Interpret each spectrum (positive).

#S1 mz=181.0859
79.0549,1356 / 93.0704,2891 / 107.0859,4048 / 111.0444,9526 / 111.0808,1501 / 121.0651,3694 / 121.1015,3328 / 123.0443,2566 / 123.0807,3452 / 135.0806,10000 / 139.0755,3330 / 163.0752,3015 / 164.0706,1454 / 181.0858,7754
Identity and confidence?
Composition C10H13O3+; not identified further. Estimated probability 1.00. Observed at 216 s.
Peaks: 181.0858 C10H13O3+ (precursor); 163.0752 C10H11O2+ (H2O lost); 135.0806 C9H11O+ (CH2O2 lost); 123.0443 C7H7O2+ (C3H6O lost); 121.0651 C8H9O+ (C2H4O2 lost); 111.0808 C7H11O+ (C3H2O2 lost); 111.0444 C6H7O2+ (C4H6O lost); 107.0859 C8H11+ (C2H2O3 lost); 93.0704 C7H9+ (C3H4O3 lost); 79.0549 C6H7+

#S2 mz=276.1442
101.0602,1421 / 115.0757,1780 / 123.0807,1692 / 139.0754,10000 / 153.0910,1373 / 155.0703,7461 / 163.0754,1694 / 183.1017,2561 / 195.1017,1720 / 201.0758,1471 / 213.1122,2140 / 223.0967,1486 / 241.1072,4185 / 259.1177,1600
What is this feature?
Composition C12H22NO6+; not identified further. Estimated probability 1.00. Observed at 223 s.
Peaks: 259.1177 C12H19O6+ (NH3 lost); 241.1072 C12H17O5+ (H2O + NH3 lost); 223.0967 C12H15O4+ (2 H2O + NH3 lost); 213.1122 C11H17O4+ (CH5NO2 lost); 201.0758 C9H13O5+ (C3H9NO lost); 195.1017 C11H15O3+ (CH7NO3 lost); 183.1017 C10H15O3+ (C2H7NO3 lost); 163.0754 C10H11O2+; 155.0703 C8H11O3+; 153.0910 C9H13O2+; 115.0757 C6H11O2+; 101.0602 C5H9O2+

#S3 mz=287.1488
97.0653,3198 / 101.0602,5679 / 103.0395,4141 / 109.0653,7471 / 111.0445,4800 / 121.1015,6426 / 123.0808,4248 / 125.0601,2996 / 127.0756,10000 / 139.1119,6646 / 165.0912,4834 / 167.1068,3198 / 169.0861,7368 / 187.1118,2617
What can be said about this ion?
Likely formula C14H22O6 ([M+H]+, ion C14H23O6+). Estimated probability 0.88. Observed at 224 s.
Peaks: 187.1118 C13H15O+; 169.0861 C9H13O3+; 167.1068 C10H15O2+; 165.0912 C10H13O2+; 139.1119 C9H15O+; 127.0756 C7H11O2+; 125.0601 C7H9O2+; 111.0445 C6H7O2+; 109.0653 C7H9O+; 103.0395 C4H7O3+; 101.0602 C5H9O2+; 97.0653 C6H9O+

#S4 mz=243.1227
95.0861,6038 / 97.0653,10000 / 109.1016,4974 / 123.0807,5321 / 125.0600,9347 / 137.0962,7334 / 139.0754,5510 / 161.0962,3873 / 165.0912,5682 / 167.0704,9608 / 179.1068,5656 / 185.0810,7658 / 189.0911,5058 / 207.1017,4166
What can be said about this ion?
No confident match or formula. Observed at 224 s.

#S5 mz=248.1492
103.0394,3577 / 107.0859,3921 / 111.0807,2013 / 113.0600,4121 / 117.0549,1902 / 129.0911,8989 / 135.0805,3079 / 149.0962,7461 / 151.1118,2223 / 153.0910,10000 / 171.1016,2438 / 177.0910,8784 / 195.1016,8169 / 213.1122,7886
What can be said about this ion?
Likely formula C11H18O5 ([M+NH4]+, ion C11H22NO5+). Estimated probability 0.94. Observed at 225 s.
Peaks: 213.1122 C11H17O4+ (H2O + NH3 lost); 195.1016 C11H15O3+ (2 H2O + NH3 lost); 177.0910 C11H13O2+ (H9NO3 lost); 171.1016 C9H15O3+ (C2H7NO2 lost); 153.0910 C9H13O2+ (C2H9NO3 lost); 151.1118 C10H15O+ (CH7NO4 lost); 149.0962 C10H13O+ (CH9NO4 lost); 135.0805 C9H11O+; 129.0911 C7H13O2+; 117.0549 C5H9O3+; 113.0600 C6H9O2+; 111.0807 C7H11O+; 107.0859 C8H11+; 103.0394 C4H7O3+

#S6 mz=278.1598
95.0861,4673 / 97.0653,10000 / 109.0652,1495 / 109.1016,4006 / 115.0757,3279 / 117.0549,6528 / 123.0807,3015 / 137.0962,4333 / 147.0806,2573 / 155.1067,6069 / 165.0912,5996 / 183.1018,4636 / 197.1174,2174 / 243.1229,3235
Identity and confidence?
Composition C12H24NO6+; not identified further. Estimated probability 1.00. Observed at 225 s.
Peaks: 243.1229 C12H19O5+ (H2O + NH3 lost); 197.1174 C11H17O3+ (CH7NO3 lost); 183.1018 C10H15O3+ (C2H9NO3 lost); 165.0912 C10H13O2+; 155.1067 C9H15O2+; 147.0806 C10H11O+; 117.0549 C5H9O3+; 115.0757 C6H11O2+; 109.1016 C8H13+; 109.0652 C7H9O+; 97.0653 C6H9O+; 95.0861 C7H11+

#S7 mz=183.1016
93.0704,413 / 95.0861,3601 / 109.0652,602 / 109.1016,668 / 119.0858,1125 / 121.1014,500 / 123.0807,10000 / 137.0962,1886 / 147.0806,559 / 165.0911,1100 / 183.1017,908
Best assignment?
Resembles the [M+H]+ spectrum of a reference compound (COc1ccc(OC)c(CCN)c1, m/z 182.1176); the precursor differs by +O -HN. 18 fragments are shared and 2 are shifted. Ion C10H15O3+, neutral C10H14O3. Treat the relationship as a lead only. Co-elutes with S2, which gives this ion as a fragment: possibly formed in the source. Observed at 226 s.
Peaks: 183.1017 C10H15O3+ (precursor); 165.0911 C10H13O2+ (H2O lost); 147.0806 C10H11O+ (2 H2O lost); 119.0858 C9H11+ (CH2O2 + H2O lost); 109.1016 C8H13+ (C2H2O3 lost); 109.0652 C7H9O+ (C3H6O2 lost); 95.0861 C7H11+ (C3H4O3 lost); 93.0704 C7H9+ (C3H6O3 lost)

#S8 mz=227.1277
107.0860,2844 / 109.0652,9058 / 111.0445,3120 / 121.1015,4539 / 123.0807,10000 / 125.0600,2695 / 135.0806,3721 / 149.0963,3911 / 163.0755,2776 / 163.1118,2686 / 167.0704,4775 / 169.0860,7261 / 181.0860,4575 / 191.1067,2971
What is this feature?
Composition C12H19O4+; not identified further. Estimated probability 1.00. Observed at 226 s.
Peaks: 191.1067 C12H15O2+ (2 H2O lost); 181.0860 C10H13O3+ (C2H6O lost); 169.0860 C9H13O3+ (C3H6O lost); 167.0704 C9H11O3+ (C3H8O lost); 163.1118 C11H15O+ (CH2O2 + H2O lost); 163.0755 C10H11O2+ (C2H8O2 lost); 149.0963 C10H13O+ (C2H6O3 lost); 135.0806 C9H11O+ (C3H8O3 lost); 125.0600 C7H9O2+; 111.0445 C6H7O2+; 109.0652 C7H9O+; 107.0860 C8H11+

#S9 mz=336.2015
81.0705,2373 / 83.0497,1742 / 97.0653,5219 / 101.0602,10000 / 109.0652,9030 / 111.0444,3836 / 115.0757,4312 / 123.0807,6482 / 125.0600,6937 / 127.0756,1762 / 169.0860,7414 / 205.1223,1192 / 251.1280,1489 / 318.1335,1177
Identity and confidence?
Likely formula C15H26O7 ([M+NH4]+, ion C15H30NO7+). Estimated probability 0.97. Observed at 226 s.
Peaks: 251.1280 C14H19O4+ (CH11NO3 lost); 205.1223 C13H17O2+; 169.0860 C9H13O3+; 127.0756 C7H11O2+; 125.0600 C7H9O2+; 115.0757 C6H11O2+; 111.0444 C6H7O2+; 109.0652 C7H9O+; 101.0602 C5H9O2+; 97.0653 C6H9O+; 83.0497 C5H7O+; 81.0705 C6H9+

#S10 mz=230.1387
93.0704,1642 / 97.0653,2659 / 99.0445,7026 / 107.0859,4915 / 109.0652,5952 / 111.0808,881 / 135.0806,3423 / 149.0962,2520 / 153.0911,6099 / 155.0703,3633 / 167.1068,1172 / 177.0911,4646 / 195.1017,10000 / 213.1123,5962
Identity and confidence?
Composition C11H20NO4+; not identified further. Class: Lactones. Estimated probability 1.00. Observed at 226 s.
Peaks: 213.1123 C11H17O4+ (NH3 lost); 195.1017 C11H15O3+ (H2O + NH3 lost); 177.0911 C11H13O2+ (2 H2O + NH3 lost); 167.1068 C10H15O2+ (CH5NO2 lost); 155.0703 C8H11O3+ (C3H9NO lost); 153.0911 C9H13O2+ (C2H7NO2 lost); 149.0962 C10H13O+ (CH7NO3 lost); 135.0806 C9H11O+ (C2H9NO3 lost); 111.0808 C7H11O+; 109.0652 C7H9O+; 107.0859 C8H11+; 99.0445 C5H7O2+; 97.0653 C6H9O+; 93.0704 C7H9+

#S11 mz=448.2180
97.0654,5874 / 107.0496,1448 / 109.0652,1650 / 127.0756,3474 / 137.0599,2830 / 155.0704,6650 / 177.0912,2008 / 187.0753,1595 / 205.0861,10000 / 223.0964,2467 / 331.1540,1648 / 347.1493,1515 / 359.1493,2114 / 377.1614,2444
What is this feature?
Likely formula C20H30O10 ([M+NH4]+, ion C20H34NO10+). Estimated probability 0.97. Observed at 227 s.
Peaks: 377.1614 C20H25O7+ (H9NO3 lost); 359.1493 C20H23O6+ (H11NO4 lost); 347.1493 C19H23O6+; 331.1540 C19H23O5+; 223.0964 C12H15O4+; 205.0861 C12H13O3+; 187.0753 C12H11O2+; 177.0912 C11H13O2+; 155.0704 C8H11O3+; 137.0599 C8H9O2+; 127.0756 C7H11O2+; 109.0652 C7H9O+; 107.0496 C7H7O+; 97.0654 C6H9O+

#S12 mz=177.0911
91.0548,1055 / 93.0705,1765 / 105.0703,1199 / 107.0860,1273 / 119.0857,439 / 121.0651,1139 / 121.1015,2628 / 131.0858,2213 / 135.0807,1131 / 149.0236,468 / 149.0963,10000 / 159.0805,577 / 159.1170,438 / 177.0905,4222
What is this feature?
Composition C11H13O2+; not identified further. Estimated probability 1.00. Possibly an in-source product of S10. Observed at 229 s.
Peaks: 177.0905 C11H13O2+ (precursor); 159.0805 C11H11O+ (H2O lost); 149.0963 C10H13O+ (CO lost); 135.0807 C9H11O+ (C2H2O lost); 131.0858 C10H11+ (CH2O2 lost); 121.0651 C8H9O+ (C3H4O lost); 119.0857 C9H11+ (C2H2O2 lost); 107.0860 C8H11+ (C3H2O2 lost); 105.0703 C8H9+ (C3H4O2 lost); 93.0705 C7H9+ (C4H4O2 lost); 91.0548 C7H7+ (C4H6O2 lost)

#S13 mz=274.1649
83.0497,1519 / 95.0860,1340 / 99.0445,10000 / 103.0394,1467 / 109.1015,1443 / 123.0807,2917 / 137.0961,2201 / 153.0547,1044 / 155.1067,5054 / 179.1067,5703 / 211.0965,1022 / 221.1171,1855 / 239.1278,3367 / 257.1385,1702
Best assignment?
Composition C13H24NO5+; not identified further. Estimated probability 1.00. Observed at 229 s.
Peaks: 257.1385 C13H21O5+ (NH3 lost); 239.1278 C13H19O4+ (H2O + NH3 lost); 221.1171 C13H17O3+ (2 H2O + NH3 lost); 211.0965 C11H15O4+ (C2H9NO lost); 179.1067 C11H15O2+ (C2H9NO3 lost); 155.1067 C9H15O2+; 109.1015 C8H13+; 103.0394 C4H7O3+; 99.0445 C5H7O2+; 95.0860 C7H11+; 83.0497 C5H7O+

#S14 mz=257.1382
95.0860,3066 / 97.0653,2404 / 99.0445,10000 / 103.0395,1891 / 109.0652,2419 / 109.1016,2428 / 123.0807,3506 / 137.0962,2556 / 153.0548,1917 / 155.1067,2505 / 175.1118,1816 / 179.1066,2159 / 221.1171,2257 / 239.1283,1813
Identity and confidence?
Composition C13H21O5+; not identified further. Estimated probability 0.96. Possibly an in-source product of S13. Observed at 231 s.
Peaks: 239.1283 C13H19O4+ (H2O lost); 221.1171 C13H17O3+ (2 H2O lost); 179.1066 C11H15O2+ (C2H6O3 lost); 175.1118 C12H15O+ (CH6O4 lost); 155.1067 C9H15O2+; 153.0548 C8H9O3+; 109.1016 C8H13+; 109.0652 C7H9O+; 103.0395 C4H7O3+; 99.0445 C5H7O2+; 97.0653 C6H9O+; 95.0860 C7H11+

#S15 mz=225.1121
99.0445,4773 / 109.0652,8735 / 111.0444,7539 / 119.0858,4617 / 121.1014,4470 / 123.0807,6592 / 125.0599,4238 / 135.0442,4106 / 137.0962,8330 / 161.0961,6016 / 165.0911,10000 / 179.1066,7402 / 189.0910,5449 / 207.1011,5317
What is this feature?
Level 4: C12H17O4+. Observed at 232 s.
Peaks: 189.0910 C12H13O2+ (2 H2O lost); 179.1066 C11H15O2+ (CH2O2 lost); 165.0911 C10H13O2+ (C2H4O2 lost); 161.0961 C11H13O+ (CH2O2 + H2O lost); 135.0442 C8H7O2+ (C4H10O2 lost); 125.0599 C7H9O2+; 119.0858 C9H11+; 111.0444 C6H7O2+; 109.0652 C7H9O+; 99.0445 C5H7O2+

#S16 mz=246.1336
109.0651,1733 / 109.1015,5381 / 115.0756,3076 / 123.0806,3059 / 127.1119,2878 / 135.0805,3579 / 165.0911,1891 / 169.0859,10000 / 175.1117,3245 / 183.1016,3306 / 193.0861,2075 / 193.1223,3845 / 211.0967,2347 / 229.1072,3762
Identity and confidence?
Likely formula C11H16O5 ([M+NH4]+, ion C11H20NO5+). Estimated probability 0.94. Observed at 233 s.
Peaks: 229.1072 C11H17O5+ (NH3 lost); 211.0967 C11H15O4+ (H2O + NH3 lost); 193.0861 C11H13O3+ (2 H2O + NH3 lost); 183.1016 C10H15O3+ (CH5NO2 lost); 169.0859 C9H13O3+ (C2H7NO2 lost); 165.0911 C10H13O2+ (CH7NO3 lost); 135.0805 C9H11O+; 127.1119 C8H15O+; 115.0756 C6H11O2+; 109.1015 C8H13+; 109.0651 C7H9O+

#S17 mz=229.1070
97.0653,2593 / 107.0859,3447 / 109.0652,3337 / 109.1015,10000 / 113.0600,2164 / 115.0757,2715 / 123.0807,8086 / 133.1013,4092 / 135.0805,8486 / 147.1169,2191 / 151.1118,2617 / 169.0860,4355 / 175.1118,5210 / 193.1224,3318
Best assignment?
Composition C11H17O5+; not identified further. Estimated probability 0.98. Co-elutes with S16, which gives this ion as a fragment: possibly formed in the source. Observed at 233 s.
Peaks: 169.0860 C9H13O3+ (C2H4O2 lost); 151.1118 C10H15O+ (CH2O4 lost); 135.0805 C9H11O+ (C2H6O4 lost); 115.0757 C6H11O2+; 113.0600 C6H9O2+; 109.1015 C8H13+; 109.0652 C7H9O+; 107.0859 C8H11+; 97.0653 C6H9O+

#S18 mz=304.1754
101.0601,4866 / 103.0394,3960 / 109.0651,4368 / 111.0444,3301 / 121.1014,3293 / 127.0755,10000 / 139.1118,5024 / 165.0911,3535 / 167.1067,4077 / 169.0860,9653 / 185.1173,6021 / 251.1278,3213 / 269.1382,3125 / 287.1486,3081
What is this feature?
Composition C14H26NO6+; not identified further. Estimated probability 1.00. Observed at 235 s.
Peaks: 269.1382 C14H21O5+ (H2O + NH3 lost); 251.1278 C14H19O4+ (2 H2O + NH3 lost); 185.1173 C10H17O3+; 169.0860 C9H13O3+; 167.1067 C10H15O2+; 165.0911 C10H13O2+; 139.1118 C9H15O+; 127.0755 C7H11O2+; 111.0444 C6H7O2+; 109.0651 C7H9O+; 103.0394 C4H7O3+; 101.0601 C5H9O2+

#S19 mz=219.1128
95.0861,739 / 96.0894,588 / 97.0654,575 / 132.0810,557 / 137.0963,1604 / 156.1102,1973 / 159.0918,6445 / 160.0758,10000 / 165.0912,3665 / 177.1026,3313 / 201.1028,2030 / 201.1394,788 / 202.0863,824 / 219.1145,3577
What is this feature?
Likely formula C12H14N2O2 ([M+H]+, ion C12H15N2O2+). Class: Indoles and derivatives. Estimated probability 0.94. Observed at 238 s.
Peaks: 219.1145 C12H15N2O2+ (precursor); 202.0863 C12H12NO2+ (NH3 lost); 201.1028 C12H13N2O+ (H2O lost); 177.1026 C10H13N2O+ (C2H2O lost); 165.0912 C10H13O2+ (C2H2N2 lost); 160.0758 C10H10NO+ (C2H5NO lost); 159.0918 C10H11N2+ (C2H4O2 lost); 132.0810 C9H10N+ (C3H5NO2 lost); 97.0654 C6H9O+; 95.0861 C7H11+
Possible structures for C12H14N2O2 [M+H]+ (probability): 0.22 N-Acetylserotonin, CC(=O)NCCc1c[nH]c2ccc(O)cc12; 0.05 CC(=O)N1c2ccccc2C2(O)CCNC12; 0.05 N-[2-(2-oxo-1,3-dihydroindol-3-yl)ethyl]acetamide, CC(=O)NCCC1C(=O)Nc2ccccc21; 0.04 3a-acetoxyl-1,2,3,3a,8,8a-hexahydropyrrolo-[2,3-b]indol, CC(=O)OC12CCNC1Nc1ccccc12; 0.64 not listed

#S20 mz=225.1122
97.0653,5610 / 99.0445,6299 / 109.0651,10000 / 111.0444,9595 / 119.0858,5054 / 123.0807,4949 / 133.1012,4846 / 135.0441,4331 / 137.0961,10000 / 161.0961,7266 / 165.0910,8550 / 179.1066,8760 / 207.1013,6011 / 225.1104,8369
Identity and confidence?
No confident match or formula. Observed at 239 s.

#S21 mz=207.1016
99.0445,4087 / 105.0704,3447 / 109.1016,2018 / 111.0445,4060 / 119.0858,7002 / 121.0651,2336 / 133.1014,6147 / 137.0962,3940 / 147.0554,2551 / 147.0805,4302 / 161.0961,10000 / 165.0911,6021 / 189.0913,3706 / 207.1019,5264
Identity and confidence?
Composition C12H15O3+; not identified further. Estimated probability 1.00. May be an in-source fragment of S20. Observed at 240 s.
Peaks: 207.1019 C12H15O3+ (precursor); 189.0913 C12H13O2+ (H2O lost); 165.0911 C10H13O2+ (C2H2O lost); 161.0961 C11H13O+ (CH2O2 lost); 147.0805 C10H11O+ (C2H4O2 lost); 121.0651 C8H9O+ (C4H6O2 lost); 119.0858 C9H11+ (C3H4O3 lost); 111.0445 C6H7O2+ (C6H8O lost); 109.1016 C8H13+ (C4H2O3 lost); 105.0704 C8H9+; 99.0445 C5H7O2+

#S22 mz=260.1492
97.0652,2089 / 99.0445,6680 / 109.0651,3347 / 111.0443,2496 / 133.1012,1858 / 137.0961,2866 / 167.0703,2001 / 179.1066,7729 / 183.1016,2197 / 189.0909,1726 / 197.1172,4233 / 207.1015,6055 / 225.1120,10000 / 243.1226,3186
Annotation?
Likely formula C12H18O5 ([M+NH4]+, ion C12H22NO5+). Estimated probability 0.99. Observed at 242 s.
Peaks: 243.1226 C12H19O5+ (NH3 lost); 225.1120 C12H17O4+ (H2O + NH3 lost); 207.1015 C12H15O3+ (2 H2O + NH3 lost); 197.1172 C11H17O3+ (CH5NO2 lost); 189.0909 C12H13O2+ (H9NO3 lost); 183.1016 C10H15O3+ (C2H7NO2 lost); 179.1066 C11H15O2+ (CH7NO3 lost); 167.0703 C9H11O3+ (C3H11NO2 lost); 111.0443 C6H7O2+; 109.0651 C7H9O+; 99.0445 C5H7O2+; 97.0652 C6H9O+

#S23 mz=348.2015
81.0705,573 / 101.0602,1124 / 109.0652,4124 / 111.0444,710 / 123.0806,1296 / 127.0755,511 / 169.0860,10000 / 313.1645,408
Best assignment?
Likely formula C16H26O7 ([M+NH4]+, ion C16H30NO7+). Estimated probability 0.96. Observed at 243 s.
Peaks: 313.1645 C16H25O6+ (H2O + NH3 lost); 169.0860 C9H13O3+; 127.0755 C7H11O2+; 111.0444 C6H7O2+; 109.0652 C7H9O+; 101.0602 C5H9O2+; 81.0705 C6H9+

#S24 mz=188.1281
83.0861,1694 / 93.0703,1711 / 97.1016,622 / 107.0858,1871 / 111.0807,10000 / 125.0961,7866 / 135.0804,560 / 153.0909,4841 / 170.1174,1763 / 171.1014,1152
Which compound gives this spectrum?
Composition C9H18NO3+; not identified further. Class: Fatty Acyls. Estimated probability 1.00. Observed at 243 s.
Peaks: 171.1014 C9H15O3+ (NH3 lost); 170.1174 C9H16NO2+ (H2O lost); 153.0909 C9H13O2+ (H2O + NH3 lost); 135.0804 C9H11O+ (2 H2O + NH3 lost); 111.0807 C7H11O+ (C2H7NO2 lost); 107.0858 C8H11+ (CH7NO3 lost); 97.1016 C7H13+ (C2H5NO3 lost); 93.0703 C7H9+ (C2H9NO3 lost); 83.0861 C6H11+

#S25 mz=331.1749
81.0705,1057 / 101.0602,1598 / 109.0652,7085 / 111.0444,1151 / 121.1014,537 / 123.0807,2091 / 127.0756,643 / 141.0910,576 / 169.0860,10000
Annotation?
Best ion formula, uncertain: C16H27O7+. Estimated probability 0.53. Observed at 249 s.
Peaks: 169.0860 C9H13O3+; 141.0910 C8H13O2+; 127.0756 C7H11O2+; 111.0444 C6H7O2+; 109.0652 C7H9O+; 101.0602 C5H9O2+; 81.0705 C6H9+

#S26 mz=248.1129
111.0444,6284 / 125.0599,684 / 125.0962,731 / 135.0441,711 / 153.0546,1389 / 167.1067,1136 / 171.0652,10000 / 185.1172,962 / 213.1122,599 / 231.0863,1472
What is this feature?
Likely formula C10H14O6 ([M+NH4]+, ion C10H18NO6+). Estimated probability 0.99. Observed at 250 s.
Peaks: 231.0863 C10H15O6+ (NH3 lost); 171.0652 C8H11O4+ (C2H7NO2 lost); 153.0546 C8H9O3+ (C2H9NO3 lost); 135.0441 C8H7O2+; 125.0599 C7H9O2+; 111.0444 C6H7O2+

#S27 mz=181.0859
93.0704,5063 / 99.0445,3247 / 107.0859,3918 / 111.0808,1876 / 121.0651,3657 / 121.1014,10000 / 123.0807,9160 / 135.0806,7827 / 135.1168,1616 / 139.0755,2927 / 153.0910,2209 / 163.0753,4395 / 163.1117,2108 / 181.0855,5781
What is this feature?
Composition C10H13O3+; not identified further. Estimated probability 1.00. Observed at 254 s.
Peaks: 181.0855 C10H13O3+ (precursor); 163.0753 C10H11O2+ (H2O lost); 153.0910 C9H13O2+ (CO lost); 135.0806 C9H11O+ (CH2O2 lost); 121.0651 C8H9O+ (C2H4O2 lost); 111.0808 C7H11O+ (C3H2O2 lost); 107.0859 C8H11+ (C2H2O3 lost); 99.0445 C5H7O2+ (C5H6O lost); 93.0704 C7H9+ (C3H4O3 lost)

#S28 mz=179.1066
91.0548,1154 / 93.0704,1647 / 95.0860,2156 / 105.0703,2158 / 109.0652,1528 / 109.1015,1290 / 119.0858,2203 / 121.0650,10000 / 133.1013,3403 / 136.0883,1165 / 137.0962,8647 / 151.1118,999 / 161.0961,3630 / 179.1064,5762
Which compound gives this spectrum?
Composition C11H15O2+; not identified further. Class: Organooxygen compounds. Estimated probability 1.00. Observed at 255 s.
Peaks: 179.1064 C11H15O2+ (precursor); 161.0961 C11H13O+ (H2O lost); 151.1118 C10H15O+ (CO lost); 136.0883 C9H12O+•; 121.0650 C8H9O+ (C3H6O lost); 119.0858 C9H11+ (C2H4O2 lost); 109.1015 C8H13+ (C3H2O2 lost); 109.0652 C7H9O+ (C4H6O lost); 105.0703 C8H9+ (C3H6O2 lost); 95.0860 C7H11+ (C4H4O2 lost); 93.0704 C7H9+ (C4H6O2 lost); 91.0548 C7H7+ (C4H8O2 lost)

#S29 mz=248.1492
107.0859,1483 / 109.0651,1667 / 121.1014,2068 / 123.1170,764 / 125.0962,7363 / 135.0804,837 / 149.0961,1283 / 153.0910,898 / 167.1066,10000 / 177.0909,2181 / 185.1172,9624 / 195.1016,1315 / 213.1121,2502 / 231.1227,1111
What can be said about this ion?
Likely formula C11H18O5 ([M+NH4]+, ion C11H22NO5+). Estimated probability 0.99. Observed at 255 s.
Peaks: 231.1227 C11H19O5+ (NH3 lost); 213.1121 C11H17O4+ (H2O + NH3 lost); 195.1016 C11H15O3+ (2 H2O + NH3 lost); 185.1172 C10H17O3+ (CH5NO2 lost); 177.0909 C11H13O2+ (H9NO3 lost); 167.1066 C10H15O2+ (CH7NO3 lost); 153.0910 C9H13O2+ (C2H9NO3 lost); 149.0961 C10H13O+ (CH9NO4 lost); 135.0804 C9H11O+; 109.0651 C7H9O+; 107.0859 C8H11+

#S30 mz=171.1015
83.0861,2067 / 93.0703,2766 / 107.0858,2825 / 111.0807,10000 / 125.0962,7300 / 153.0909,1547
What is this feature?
Composition C9H15O3+; not identified further. Class: Lactones. Estimated probability 1.00. Observed at 258 s.
Peaks: 153.0909 C9H13O2+ (H2O lost); 111.0807 C7H11O+ (C2H4O2 lost); 107.0858 C8H11+ (CH2O2 + H2O lost); 93.0703 C7H9+ (C2H6O3 lost); 83.0861 C6H11+ (C3H4O3 lost)

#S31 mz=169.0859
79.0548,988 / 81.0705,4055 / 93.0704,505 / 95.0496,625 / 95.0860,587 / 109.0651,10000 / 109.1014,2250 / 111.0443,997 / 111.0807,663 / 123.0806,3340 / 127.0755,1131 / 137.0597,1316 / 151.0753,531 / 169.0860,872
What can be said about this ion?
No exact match. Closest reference: Vanylglycol, COc1cc(C(O)CO)ccc1O ([M+H-H2O]+ 167.0703), shifted by +2.0157 (+H2). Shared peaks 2, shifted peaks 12. That gives C9H13O3+. Reads as two more hydrogens (a reduced form). The formula is firmer than the structure. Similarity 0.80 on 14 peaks. Observed at 258 s.
Peaks: 169.0860 C9H13O3+ (precursor); 151.0753 C9H11O2+ (H2O lost); 137.0597 C8H9O2+ (CH4O lost); 127.0755 C7H11O2+ (C2H2O lost); 111.0807 C7H11O+ (C2H2O2 lost); 111.0443 C6H7O2+ (C3H6O lost); 109.0651 C7H9O+ (C2H4O2 lost); 95.0860 C7H11+ (C2H2O3 lost); 95.0496 C6H7O+ (C3H6O2 lost); 93.0704 C7H9+ (C2H4O3 lost); 81.0705 C6H9+ (C3H4O3 lost); 79.0548 C6H7+ (C3H6O3 lost)

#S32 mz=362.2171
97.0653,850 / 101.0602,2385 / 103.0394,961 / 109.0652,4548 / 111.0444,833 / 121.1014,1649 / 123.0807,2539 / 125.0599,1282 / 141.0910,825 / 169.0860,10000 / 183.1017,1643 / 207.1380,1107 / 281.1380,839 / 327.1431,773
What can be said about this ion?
Likely formula C17H28O7 ([M+NH4]+, ion C17H32NO7+). Estimated probability 0.97. Observed at 259 s.
Peaks: 183.1017 C10H15O3+; 169.0860 C9H13O3+; 141.0910 C8H13O2+; 125.0599 C7H9O2+; 111.0444 C6H7O2+; 109.0652 C7H9O+; 103.0394 C4H7O3+; 101.0602 C5H9O2+; 97.0653 C6H9O+

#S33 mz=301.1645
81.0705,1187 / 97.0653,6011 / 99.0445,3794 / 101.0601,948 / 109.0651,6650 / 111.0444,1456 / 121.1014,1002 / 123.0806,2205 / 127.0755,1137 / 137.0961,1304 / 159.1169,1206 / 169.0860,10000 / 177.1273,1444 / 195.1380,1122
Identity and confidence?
Composition C15H25O6+; not identified further. Estimated probability 1.00. Observed at 261 s.
Peaks: 195.1380 C12H19O2+; 177.1273 C12H17O+; 169.0860 C9H13O3+; 159.1169 C12H15+; 127.0755 C7H11O2+; 111.0444 C6H7O2+; 109.0651 C7H9O+; 101.0601 C5H9O2+; 99.0445 C5H7O2+; 97.0653 C6H9O+; 81.0705 C6H9+

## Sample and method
Source given for the study: environmental samples
MS platform: Q Exactive
Study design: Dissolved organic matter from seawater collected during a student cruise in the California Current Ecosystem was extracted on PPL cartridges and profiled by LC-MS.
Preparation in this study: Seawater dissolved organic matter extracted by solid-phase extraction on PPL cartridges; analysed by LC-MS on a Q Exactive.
This injection: material: seawater dissolved organic matter; extract: solid-phase extraction, PPL cartridge; setting: California Current Ecosystem, open ocean
Project: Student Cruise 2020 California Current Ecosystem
